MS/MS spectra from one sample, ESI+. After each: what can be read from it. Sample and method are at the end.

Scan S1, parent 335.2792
<89.0597, 999>
<85.1013, 485>
<133.0859, 457>
<195.1226, 371> (C8H19O5+)
<335.2783, 137> (C18H39O5+ precursor)
<177.1121, 100>
<83.0856, 71> (C6H11+)
<107.0702, 71> (C4H11O3+)
<151.0965, 66> (C6H15O4+)
<99.1168, 37>
<141.1637, 21> (C10H21+)
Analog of Tetraethyleneglycol monobutyl ether (CCCCOCCOCCOCCOCCO); mass difference +84.0939, +C6H12. Likely C18H38O5, observed as [M+H]+. The formula is firmer than the structure. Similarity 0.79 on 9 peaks.

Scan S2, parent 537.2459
<537.2456, 999> (C29H38NaO8+ precursor)
<359.1820, 34> (C19H28NaO5+)
<119.0494, 25> (C8H7O+)
<301.9803, 6>
The ion is C29H38NaO8+.

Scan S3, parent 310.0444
<190.0320, 999>
<310.0445, 939> (C16H9FN3OS+ precursor)
<112.0215, 394>
<120.0444, 394>
<178.0320, 363>
<269.2088, 157>
<100.0215, 124>
<265.0465, 82>
<174.0221, 79>
<76.0218, 76>
<191.0357, 64>
<287.0495, 64>
<293.2585, 64>
<146.0090, 61>
<154.0323, 54>
<293.0511, 54>
<86.9901, 51> (C3H3OS+)
<89.0598, 48>
<137.0056, 48> (C7H5OS+)
<153.1012, 48>
<281.0419, 45>
<152.1002, 39>
<173.0712, 36>
<161.0715, 33>
<222.9878, 33>
<222.0048, 30>
<179.0364, 29>
<162.0039, 27>
<234.0335, 27>
<208.0097, 25>
<151.0969, 25>
<163.0212, 25>
<180.0482, 24>
<90.0631, 23>
<231.0593, 22>
The ion is best explained as C16H9FN3OS+.

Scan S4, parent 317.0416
<317.0411, 999> (C15H13N2O2S2+ precursor)
<299.0305, 192> (C15H11N2OS2+ (H2O lost))
<97.0106, 85> (C5H5S+)
<261.0149, 51> (C12H9N2OS2+ (C3H4O lost))
<203.0270, 34> (C10H7N2OS+)
<141.9779, 18> (C5H4NS2+)
<198.0041, 18> (C8H8NOS2+)
<179.9934, 12> (C8H6NS2+)
<219.9882, 9> (C10H6NOS2+ (C5H7NO lost))
<222.0217, 6>
C15H13N2O2S2+; most likely C15H12N2O2S2 as [M+H]+. No structure assigned.

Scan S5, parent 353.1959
<147.0804, 999> (C10H11O+)
<111.0804, 162> (C7H11O+)
<165.0910, 86> (C10H13O2+)
<153.0910, 79> (C9H13O2+)
<171.1015, 79> (C9H15O3+)
<81.0700, 59> (C6H9+)
<85.0649, 59> (C5H9O+)
<93.0699, 52> (C7H9+)
<109.0648, 45> (C7H9O+)
<79.0544, 34>
<91.0542, 33>
<107.0855, 29>
<135.0803, 27>
<103.0390, 25>
<95.0855, 24>
<83.0857, 24>
<129.0910, 24>
<83.0492, 22>
<125.0960, 21>
The ion is C19H29O6+.

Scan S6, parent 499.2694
<147.0804, 999> (C10H11O+)
<81.0336, 93> (C5H5O+)
<153.0910, 67> (C9H13O2+)
<123.0804, 60> (C8H11O+)
<111.0804, 44> (C7H11O+)
<91.0542, 36>
<171.1014, 23>
<335.1851, 20>
The ion is C29H39O7+.

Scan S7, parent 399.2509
<199.0728, 999> (C6H16O5P+)
<299.1617, 437> (C12H28O6P+ (piece *OP(=O)(OCCOCCCC)OCCOCCCC))
<101.0960, 375> (C6H13O+ (piece *CCOCCCC))
<83.0856, 234> (C6H11+)
<143.0103, 153> (C2H8O5P+)
<98.9841, 148> (H4O4P+)
<399.2503, 75> (C18H40O7P+ precursor)
<124.9997, 55> (C2H6O4P+)
<243.0992, 33> (C8H20O6P+)
<225.0886, 23> (C8H18O5P+)
Putatively Tri(butoxyethyl)phosphate (C18H39O7P, [M+H]+): CCCCOCCOP(=O)(OCCOCCCC)OCCOCCCC Regioisomers cannot be ruled out by MS2. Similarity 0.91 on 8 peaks.

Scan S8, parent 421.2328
<421.2325, 999> (C18H39NaO7P+ precursor)
<146.9817, 288> (C2H5NaO4P+)
<321.1437, 282> (C12H27NaO6P+)
<221.0549, 94> (C6H15NaO5P+)
<203.0443, 53> (C6H13NaO4P+)
<141.0884, 16> (C6H14NaO2+)
<80.9479, 15>
<90.9766, 15>
<216.9230, 9>
<158.9634, 7>
<120.9662, 6>
<226.9518, 6>
C18H39NaO7P+; most likely C18H39O7P as [M+Na]+. No structure assigned. Class: Organic phosphoric acids and derivatives.
Ranked candidates for C18H39O7P [M+Na]+: Tri(butoxyethyl)phosphate, CCCCOCCOP(=O)(OCCOCCCC)OCCOCCCC 0.17 | other 0.83

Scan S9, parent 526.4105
<526.4099, 999> (C30H56NO6+ precursor)
<195.1378, 730> (C12H19O2+)
<109.1011, 156> (C8H13+)
<281.1746, 146> (C16H25O4+)
<149.1324, 117> (C11H17+)
<151.1480, 110> (C11H19+)
<139.0752, 108> (C8H11O2+)
<167.1430, 85> (C11H19O+)
<125.0960, 44> (C8H13O+)
<95.0855, 42> (C7H11+)
<478.3885, 42> (C29H52NO4+ (CH4O2 lost))
<104.0705, 35> (C4H10NO2+)
<358.2220, 23>
<111.0804, 21>
<153.0910, 18>
The ion is C30H56NO6+.

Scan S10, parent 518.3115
<147.0804, 999> (C10H11O+)
<171.1015, 344> (C9H15O3+)
<153.0910, 211> (C9H13O2+)
<111.0804, 178> (C7H11O+)
<85.0648, 166> (C5H9O+)
<189.1120, 155> (C9H17O4+)
<335.1852, 144> (C19H27O5+)
<353.1959, 99> (C19H29O6+)
<133.1011, 61> (C10H13+)
<165.0909, 57> (C10H13O2+)
<109.0648, 53> (C7H9O+)
<125.0960, 46> (C8H13O+)
<81.0700, 43> (C6H9+)
<93.0699, 42> (C7H9+)
<107.0854, 33>
<135.0803, 33>
<99.0440, 32>
<127.0752, 32>
<129.0909, 32>
<83.0492, 30>
<91.0541, 30>
<79.0544, 29>
<149.0961, 28>
<85.0284, 24>
<123.0803, 24>
<83.0856, 21>
<95.0854, 20>
C29H44NO7+; most likely C29H40O7 as [M+NH4]+. No structure assigned.

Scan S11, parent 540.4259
<340.3208, 999> (C21H42NO2+)
<540.4252, 555> (C31H58NO6+ precursor)
<283.2629, 537> (C18H35O2+)
<123.1167, 296> (C9H15+)
<102.0913, 259> (C5H12NO+)
<81.0699, 94> (C6H9+)
<84.0809, 54> (C5H10N+)
<366.3370, 35>
<95.0852, 28>
<300.2898, 22>
The ion is C31H58NO6+. Class: Fatty Acyls.

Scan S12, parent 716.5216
<575.5033, 999> (C37H67O4+)
<81.0700, 206> (C6H9+)
<95.0855, 202> (C7H11+)
<83.0857, 137> (C6H11+)
<97.1013, 119> (C7H13+)
<121.1010, 106> (C9H13+)
<109.1012, 98> (C8H13+)
<135.1167, 96> (C10H15+)
<89.0597, 78>
<93.0700, 67> (C7H9+)
<107.0858, 56> (C8H11+)
<280.2645, 50> (C18H34NO+)
<133.0860, 46>
<265.2529, 46> (C18H33O+)
<237.2215, 43> (C16H29O+)
<123.1168, 41> (C9H15+)
<111.1169, 39>
<149.1331, 37>
<85.1016, 35>
<79.0546, 30>
<311.2566, 28>
<137.1327, 26>
PE 34:2, C39H74NO8P, [M+H]+; phosphatidylethanolamine by its class-specific fragments.

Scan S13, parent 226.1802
<173.1324, 999> (C13H17+ (2 H2O + NH3 lost))
<81.0700, 856> (C6H9+)
<95.0855, 828> (C7H11+)
<107.0855, 599> (C8H11+)
<131.0855, 485> (C10H11+ (C3H13NO2 lost))
<93.0699, 371> (C7H9+)
<226.1801, 371> (C13H24NO2+ precursor)
<163.1481, 342> (C12H19+ (CH5NO2 lost))
<191.1428, 274> (C13H19O+ (H2O + NH3 lost))
<209.1535, 265> (C13H21O2+ (NH3 lost))
<149.1324, 251> (C11H17+ (C2H7NO2 lost))
<121.1011, 237> (C9H13+)
<79.0544, 208> (C6H7+)
<147.1167, 188> (C11H15+ (C2H9NO2 lost))
<83.0856, 177> (C6H11+)
<91.0542, 146> (C7H7+)
<109.1011, 143> (C8H13+)
<97.0647, 131> (C6H9O+)
<111.0804, 117> (C7H11O+)
<180.1745, 103> (C12H22N+ (CH2O2 lost))
<145.1010, 100> (C11H13+ (C2H11NO2 lost))
<105.0698, 94> (C8H9+)
<117.0698, 86> (C9H9+)
<97.1011, 74> (C7H13+)
<109.0648, 68>
<135.1167, 68> (C10H15+ (C3H9NO2 lost))
<208.1694, 66> (C13H22NO+ (H2O lost))
<119.0854, 57> (C9H11+)
<83.0492, 54> (C5H7O+)
<133.1010, 54>
<125.0960, 51> (C8H13O+)
<135.0803, 49>
<85.0648, 46> (C5H9O+)
<114.0913, 43> (C6H12NO+)
<99.0804, 40> (C6H11O+)
<95.0491, 34>
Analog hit: Brassylic acid | O=C(O)CCCCCCCCCCCC(=O)O | [M+H-H2O]+ | delta -0.9840 | +HN -O. That gives C13H24NO2+. Most simply O replaced by NH (such as acid to amide), position undetermined. The scaffold is a hypothesis. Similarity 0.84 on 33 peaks.

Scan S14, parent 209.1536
<81.0700, 999> (C6H9+)
<95.0855, 975> (C7H11+)
<209.1537, 714> (C13H21O2+ precursor)
<173.1325, 500> (C13H17+ (2 H2O lost))
<107.0855, 404> (C8H11+)
<114.0913, 404>
<93.0699, 333> (C7H9+)
<131.0855, 285> (C10H11+ (C3H10O2 lost))
<149.0962, 238> (C10H13O+ (C3H8O lost))
<166.1226, 238>
<97.0648, 226> (C6H9O+)
<149.1324, 221> (C11H17+ (C2H4O2 lost))
<79.0544, 209> (C6H7+)
<191.1429, 200> (C13H19O+ (H2O lost))
<109.1012, 181> (C8H13+)
<94.0778, 176>
<121.1011, 169> (C9H13+ (C4H8O2 lost))
<163.1480, 157> (C12H19+ (CH2O2 lost))
<174.1362, 150>
<98.0726, 145>
<147.1168, 140> (C11H15+ (C2H6O2 lost))
<192.1495, 140>
<83.0857, 126> (C6H11+)
<126.0914, 124>
<111.0805, 121> (C7H11O+ (C6H10O lost))
<91.0542, 117> (C7H7+)
<163.1115, 109> (C11H15O+ (C2H6O lost))
<98.0600, 102>
<133.1012, 83> (C10H13+ (C3H8O2 lost))
<145.1010, 83> (C11H13+ (C2H8O2 lost))
<113.0836, 78>
<117.0699, 76>
<105.0699, 74> (C8H9+)
<83.0492, 62> (C5H7O+)
<100.0756, 59>
<109.0647, 59> (C7H9O+)
The ion is C13H21O2+. Co-elutes with S13, which gives this ion as a fragment: possibly formed in the source.

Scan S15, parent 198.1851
<163.1481, 999> (C12H19+ (H2O + NH3 lost))
<198.1851, 999> (C12H24NO+ precursor)
<83.0856, 714> (C6H11+)
<181.1587, 595> (C12H21O+ (NH3 lost))
<97.1012, 547> (C7H13+)
<107.0855, 309> (C8H11+ (C4H13NO lost))
<81.0700, 285> (C6H9+)
<111.0804, 238> (C7H11O+ (C5H13N lost))
<121.1012, 238> (C9H13+ (C3H11NO lost))
<114.0913, 235> (C6H12NO+ (C6H12 lost))
<95.0855, 216> (C7H11+)
<97.0648, 209> (C6H9O+)
<100.0757, 209> (C5H10NO+ (C7H14 lost))
<125.0961, 145> (C8H13O+ (C4H11N lost))
<93.0699, 143> (C7H9+)
<86.0601, 133> (C4H8NO+)
<128.1069, 128> (C7H14NO+ (C5H10 lost))
<109.1012, 107> (C8H13+ (C4H11NO lost))
<123.1167, 100> (C9H15+ (C3H9NO lost))
<135.1167, 100> (C10H15+ (C2H9NO lost))
<156.1747, 81>
<181.0970, 64>
<85.0649, 62> (C5H9O+)
<139.1481, 59> (C10H19+ (C2H5NO lost))
<142.1226, 57> (C8H16NO+ (C4H8 lost))
<139.1121, 48> (C9H15O+ (C3H9N lost))
<79.0543, 40> (C6H7+)
<83.0492, 36> (C5H7O+)
<85.1014, 33> (C6H13+)
<99.0805, 31> (C6H11O+ (C6H13N lost))
<111.1166, 29> (C8H15+ (C4H9NO lost))
<137.1325, 29> (C10H17+ (C2H7NO lost))
<91.0544, 26>
<86.0968, 24>
<153.1022, 22>
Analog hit: 3-hydroxylauric acid | CCCCCCCCCC(O)CC(=O)O | [M+H-H2O]+ | delta -0.9840 | +HN -O. That gives C12H24NO+. Likely change: O replaced by NH (such as acid to amide). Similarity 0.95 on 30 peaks.

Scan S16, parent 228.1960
<95.0854, 999> (C7H11+)
<175.1481, 841> (C13H19+ (2 H2O + NH3 lost))
<109.1011, 683> (C8H13+)
<193.1586, 415> (C13H21O+ (H2O + NH3 lost))
<81.0699, 405> (C6H9+)
<83.0856, 405> (C6H11+)
<97.1011, 294> (C7H13+)
<133.1011, 226> (C10H13+ (C3H13NO2 lost))
<119.0854, 189> (C9H11+)
<228.1963, 174> (C13H26NO2+ precursor)
<151.1479, 142> (C11H19+ (C2H7NO2 lost))
<147.1168, 137> (C11H15+ (C2H11NO2 lost))
<111.0803, 116> (C7H11O+)
<93.0699, 105> (C7H9+)
<97.0648, 105> (C6H9O+)
<211.1690, 100> (C13H23O2+ (NH3 lost))
<137.0960, 95>
<107.0854, 84> (C8H11+)
<123.1167, 84> (C9H15+)
<149.1325, 79> (C11H17+ (C2H9NO2 lost))
<105.0697, 74> (C8H9+)
<121.1013, 74> (C9H13+)
<135.1166, 68> (C10H15+ (C3H11NO2 lost))
<111.1167, 63> (C8H15+)
<123.0806, 58> (C8H11O+)
<91.0540, 53> (C7H7+)
<85.0651, 52> (C5H9O+)
<151.1115, 48> (C10H15O+ (C3H11NO lost))
<99.0801, 43> (C6H11O+)
<210.1850, 42> (C13H24NO+ (H2O lost))
<79.0544, 40> (C6H7+)
<129.0909, 36>
<141.0909, 26>
<125.0958, 25>
<115.0754, 24>
<155.1064, 23>
The ion is C13H26NO2+.

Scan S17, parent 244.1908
<209.1535, 999> (C13H21O2+ (H2O + NH3 lost))
<226.1801, 999> (C13H24NO2+ (H2O lost))
<81.0700, 958> (C6H9+)
<163.1480, 856> (C12H19+ (CH7NO3 lost))
<133.1010, 714> (C10H13+)
<95.0855, 652> (C7H11+)
<173.1324, 632> (C13H17+ (H9NO3 lost))
<83.0856, 510> (C6H11+)
<107.0855, 510> (C8H11+)
<121.1011, 510> (C9H13+)
<181.1586, 449> (C12H21O+ (CH5NO2 lost))
<97.1011, 367> (C7H13+)
<93.0699, 347> (C7H9+)
<191.1430, 306> (C13H19O+ (2 H2O + NH3 lost))
<111.0804, 285> (C7H11O+)
<131.0854, 285> (C10H11+)
<244.1907, 285> (C13H26NO3+ precursor)
<97.0648, 265> (C6H9O+)
<149.1325, 265> (C11H17+ (C2H9NO3 lost))
<180.1745, 265> (C12H22N+ (CH2O2 + H2O lost))
<227.1642, 265> (C13H23O3+ (NH3 lost))
<79.0544, 192> (C6H7+)
<91.0542, 188> (C7H7+)
<167.1430, 151> (C11H19O+ (C2H7NO2 lost))
<147.1168, 147> (C11H15+ (C2H11NO3 lost))
<85.0649, 130> (C5H9O+)
<109.1011, 130> (C8H13+)
<125.0960, 126> (C8H13O+)
<105.0698, 116> (C8H9+)
<135.1167, 94> (C10H15+)
<198.1848, 94> (C12H24NO+ (CH2O2 lost))
<123.1168, 92> (C9H15+)
<151.1117, 92> (C10H15O+ (C3H11NO2 lost))
<200.1645, 92> (C11H22NO2+ (C2H4O lost))
<99.0803, 88> (C6H11O+)
<145.1011, 80> (C11H13+ (C2H13NO3 lost))
The ion is C13H26NO3+.
Ranked candidates for C13H25NO3 [M+H]+: 13-amino-13-oxotridecanoic acid, NC(=O)CCCCCCCCCCCC(=O)O (in silico) 0.13 | other 0.87

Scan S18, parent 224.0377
<224.0376, 999> (C10H10NO3S+ precursor)
<120.0443, 652> (C7H6NO+)
<178.0320, 387> (C9H8NOS+ (CH2O2 lost))
<86.9900, 39> (C3H3OS+)
<105.0004, 39> (C3H5O2S+)
<113.9636, 24>
<159.9690, 22>
<141.9586, 20>
Dihydroaeruginoic acid, O=C(O)C1CSC(c2ccccc2O)=N1; C10H9NO3S, [M+H]+. No standard was run. Class: Carboxylic acids and derivatives.
Ranked candidates for C10H9NO3S [M+H]+: Dihydroaeruginoic acid, O=C(O)C1CSC(c2ccccc2O)=N1 0.93 | other 0.07
